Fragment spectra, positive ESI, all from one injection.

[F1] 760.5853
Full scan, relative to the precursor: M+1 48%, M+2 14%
184.073 [100] C5H15NO4P+
ID: Ion C42H83NO8P+, likely [M+H]+ of C42H82NO8P; structure open. Likely class: Glycerophospholipids. It comes off at 12.5 min. CE 30.

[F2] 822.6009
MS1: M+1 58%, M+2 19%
86.096 [3]
184.073 [100] C5H15NO4P+
ID: Ion formula probably C47H85NO8P+. It comes off at 12.5 min. CE 30.

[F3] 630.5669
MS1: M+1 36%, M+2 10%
69.070 [35] C5H9+
71.086 [33] C5H11+
83.085 [62] C6H11+
88.059 [30]
97.101 [100] C7H13+
111.117 [93] C8H15+
113.060 [38] C6H9O2+
125.133 [48] C9H17+
477.908 [32]
616.140 [34]
ID: Ion C37H76NO6+, likely [M+NH4]+ of C37H72O6; structure open. It comes off at 12.5 min. CE 30.
Ranked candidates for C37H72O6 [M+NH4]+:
  CC(CCCCCCCCCCCCCCCCCCCCCCCCCCCCC(=O)O)OC1OC(C)C(O)CC1O (17%)
  none of these (83%)

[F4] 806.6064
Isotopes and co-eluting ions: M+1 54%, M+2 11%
86.096 [4] C5H12N+
184.073 [100] C5H15NO4P+
623.501 [3]
ID: Ion C47H85NO7P+, likely [M+H]+ of C47H84NO7P; structure open. Likely class: Glycerophospholipids. It comes off at 12.5 min. CE 30.

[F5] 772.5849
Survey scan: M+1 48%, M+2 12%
184.073 [100] C5H15NO4P+
ID: Ion C43H83NO8P+, likely [M+H]+ of C43H82NO8P; structure open. Likely class: Glycerophospholipids. It comes off at 12.5 min. CE 30.

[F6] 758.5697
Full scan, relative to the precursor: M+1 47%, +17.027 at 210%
81.070 [8] C6H9+
83.086 [5] C6H11+
95.086 [10] C7H11+
97.101 [7] C7H13+
109.101 [8] C8H13+
121.102 [3]
123.117 [5] C9H15+
170.057 [27] C4H13NO4P+
184.073 [36] C5H15NO4P+
263.236 [4]
589.519 [100] C38H69O4+
590.527 [12]
ID: Ion C42H81NO8P+, likely [M+H]+ of C42H80NO8P; structure open. Likely class: Glycerophospholipids. It comes off at 12.5 min. CE 30.
Ranked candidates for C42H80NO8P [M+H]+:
  CCCCCCCC=CCCCCCCCC(=O)OCC(COP(=O)(O)OCCN(C)C)OC(=O)CCCCCCCC=CCCCCCCCC (in silico) (8%)
  PE-NMe2(20:2(11Z,14Z)/15:0), CCCCCC=CCC=CCCCCCCCCCC(=O)OCC(COP(=O)(O)OCCN(C)C)OC(=O)CCCCCCCCCCCCCC (4%)
  CCCCCCCC=CCCCCCCCC(=O)OC(COC(=O)CCCCCCCC=CCCCCCCCC)COP(=O)(O)OCCN(C)C (in silico) (3%)
  none of these (85%)

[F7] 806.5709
86.096 [4]
184.073 [100] C5H15NO4P+
ID: [M+H]+ of PC 38:6, C46H80NO8P. It comes off at 12.5 min. CE 30.

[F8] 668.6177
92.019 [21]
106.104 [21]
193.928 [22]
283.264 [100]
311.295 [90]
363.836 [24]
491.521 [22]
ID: Unassigned. It comes off at 12.6 min. CE 30.

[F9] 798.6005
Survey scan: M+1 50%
184.073 [100] C5H15NO4P+
ID: Ion formula probably C45H85NO8P+. It comes off at 12.6 min. CE 30.

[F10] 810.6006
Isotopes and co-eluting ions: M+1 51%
184.073 [100] C5H15NO4P+
ID: Ion C46H85NO8P+, likely [M+H]+ of C46H84NO8P; structure open. Likely class: Glycerophospholipids. It comes off at 12.6 min. CE 30.

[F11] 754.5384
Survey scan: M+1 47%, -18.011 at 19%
79.054 [3]
81.070 [9] C6H9+
83.085 [7] C6H11+
91.054 [6] C7H7+
93.069 [6] C7H9+
95.085 [14] C7H11+
97.101 [6] C7H13+
105.070 [4] C8H9+
107.086 [5] C8H11+
109.101 [9] C8H13+
119.085 [7] C9H11+
121.101 [5] C9H13+
123.117 [5] C9H15+
133.101 [5] C10H13+
163.149 [3]
184.073 [28] C5H15NO4P+
203.180 [7] C15H23+
327.289 [47] C20H39O3+
330.280 [4]
353.306 [5]
613.519 [100] C40H69O4+
614.522 [9]
ID: Composition C42H77NO8P+; not identified further. Likely class: Glycerophospholipids. It comes off at 12.6 min. CE 30.

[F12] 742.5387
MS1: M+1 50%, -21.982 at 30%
81.070 [10] C6H9+
95.085 [11] C7H11+
97.101 [4] C7H13+
107.085 [4]
109.101 [9] C8H13+
119.086 [3]
121.101 [4] C9H13+
123.117 [5] C9H15+
184.074 [3]
601.519 [100] C39H69O4+
602.518 [13]
ID: phosphatidylethanolamine; PE 36:3; C41H76NO8P; [M+H]+. It comes off at 12.6 min. CE 30.

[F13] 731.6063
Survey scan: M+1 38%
184.073 [100] C5H15NO4P+
590.522 [6]
ID: Level 3: SM 36:1;O2 | C41H83N2O6P | [M+H]+. Sum composition; the individual chains are not resolved. It comes off at 12.6 min. CE 30.

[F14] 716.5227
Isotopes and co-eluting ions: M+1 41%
89.060 [13]
95.085 [13] C7H11+
149.061 [11]
575.504 [100]
576.506 [13]
592.640 [11]
ID: phosphatidylethanolamine; PE 34:2; C39H74NO8P; [M+H]+. It comes off at 12.6 min. CE 30.

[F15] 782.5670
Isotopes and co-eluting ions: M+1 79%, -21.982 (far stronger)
86.096 [14] C5H12N+
111.116 [14] C8H15+
146.982 [100] C2H5NaO4P+
184.073 [88]
550.226 [12]
577.524 [24]
599.498 [76]
613.521 [17]
723.499 [48]
ID: [M+Na]+ of PC 34:1, C42H82NO8P. It comes off at 12.6 min. CE 30.

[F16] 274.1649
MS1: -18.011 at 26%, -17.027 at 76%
51.915 [69]
101.060 [77] C5H9O2+
239.127 [100] C13H19O4+ loss of H2O + NH3
257.139 [69]
ID: Composition C13H24NO5+; not identified further. It comes off at 12.6 min. CE 30.

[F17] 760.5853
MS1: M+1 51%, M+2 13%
184.073 [100] C5H15NO4P+
ID: Ion C42H83NO8P+, likely [M+H]+ of C42H82NO8P; structure open. Likely class: Glycerophospholipids. It comes off at 12.6 min. CE 30.

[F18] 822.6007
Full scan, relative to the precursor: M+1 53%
86.096 [3]
184.073 [100] C5H15NO4P+
ID: Ion formula probably C47H85NO8P+. It comes off at 12.6 min. CE 30.

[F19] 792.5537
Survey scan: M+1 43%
83.085 [11] C6H11+
91.054 [9] C7H7+
95.085 [16] C7H11+
97.101 [10] C7H13+
107.086 [7] C8H11+
109.101 [7] C8H13+
117.070 [9] C9H9+
119.086 [8] C9H11+
121.101 [10] C9H13+
131.085 [11] C10H11+
133.101 [6] C10H13+
135.118 [7]
145.100 [6] C11H13+
147.118 [7]
184.073 [46] C5H15NO4P+
293.284 [12] C20H37O+
367.320 [64] C23H43O3+
651.535 [100] C43H71O4+
652.540 [7]
ID: Composition C45H79NO8P+; not identified further. Likely class: Glycerophospholipids. It comes off at 12.6 min. CE 30.

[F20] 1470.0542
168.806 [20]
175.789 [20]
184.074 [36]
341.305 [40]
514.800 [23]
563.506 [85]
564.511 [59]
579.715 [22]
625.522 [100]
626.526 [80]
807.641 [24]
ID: Unknown. It comes off at 12.6 min. CE 30.

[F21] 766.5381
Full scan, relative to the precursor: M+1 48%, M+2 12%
81.070 [8] C6H9+
85.101 [5] C6H13+
91.054 [7] C7H7+
93.070 [7] C7H9+
95.085 [15] C7H11+
97.101 [6] C7H13+
105.070 [5] C8H9+
107.085 [5] C8H11+
109.101 [8] C8H13+
117.070 [6] C9H9+
119.085 [7] C9H11+
123.117 [5] C9H15+
131.085 [9] C10H11+
133.101 [5] C10H13+
145.101 [5] C11H13+
159.117 [5] C12H15+
201.163 [5] C15H21+
267.268 [4] C18H35O+
328.263 [6] C22H34NO+
341.305 [65] C21H41O3+
625.518 [100] C41H69O4+
626.523 [9]
ID: Fragments are those of a phosphatidylethanolamine. Mass fits PE 38:5, C43H76NO8P, as [M+H]+. Only the total of carbons and double bonds is known. It comes off at 12.6 min. CE 30.

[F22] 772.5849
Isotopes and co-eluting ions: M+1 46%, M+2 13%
184.073 [100] C5H15NO4P+
ID: Ion C43H83NO8P+, likely [M+H]+ of C43H82NO8P; structure open. Likely class: Glycerophospholipids. It comes off at 12.6 min. CE 30.

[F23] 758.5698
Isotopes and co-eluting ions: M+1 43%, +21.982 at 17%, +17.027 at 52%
81.070 [9] C6H9+
83.086 [4]
85.101 [5] C6H13+
95.086 [9] C7H11+
97.101 [6] C7H13+
109.101 [9] C8H13+
123.117 [3]
170.058 [28] C4H13NO4P+
184.073 [39] C5H15NO4P+
263.237 [4]
589.519 [100] C38H69O4+
590.523 [9]
ID: Ion C42H81NO8P+, likely [M+H]+ of C42H80NO8P; structure open. Likely class: Glycerophospholipids. It comes off at 12.6 min. CE 30.
Ranked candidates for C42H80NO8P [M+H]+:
  CCCCCCCC=CCCCCCCCC(=O)OCC(COP(=O)(O)OCCN(C)C)OC(=O)CCCCCCCC=CCCCCCCCC (in silico) (8%)
  PE-NMe2(20:2(11Z,14Z)/15:0), CCCCCC=CCC=CCCCCCCCCCC(=O)OCC(COP(=O)(O)OCCN(C)C)OC(=O)CCCCCCCCCCCCCC (4%)
  CCCCCCCC=CCCCCCCCC(=O)OC(COC(=O)CCCCCCCC=CCCCCCCCC)COP(=O)(O)OCCN(C)C (in silico) (3%)
  none of these (85%)

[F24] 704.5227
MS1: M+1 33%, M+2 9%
81.070 [7] C6H9+
83.086 [6] C6H11+
95.085 [12] C7H11+
97.102 [5] C7H13+
109.101 [6] C8H13+
111.117 [3]
123.117 [4] C9H15+
563.503 [100] C36H67O4+
564.510 [9] C32H71NO4P+
ID: Fragments are those of a phosphatidylethanolamine. Mass fits PE 33:1, C38H74NO8P, as [M+H]+. Only the total of carbons and double bonds is known. It comes off at 12.6 min. CE 30.

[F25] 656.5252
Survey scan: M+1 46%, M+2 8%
81.070 [45] C6H9+
95.086 [37] C7H11+
119.086 [32] C9H11+
121.101 [38] C9H13+
335.258 [56] C21H35O3+
337.273 [100] C21H37O3+
451.468 [34]
ID: Ion formula probably C41H70NO5+. It comes off at 12.6 min. CE 30.

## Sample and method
Organism: Caenorhabditis elegans
Mass spectrometer: Thermo Orbitrap ID-X Tribrid
Genotype: wild type
Medium: NGM plates with OP50, 51 mM NaCl
Time: day 1 adult
Material: whole worms (day 1 adults)
Method: positive mode lipidomics, C18
Sample: sample source: C.Elegans tissue
Study: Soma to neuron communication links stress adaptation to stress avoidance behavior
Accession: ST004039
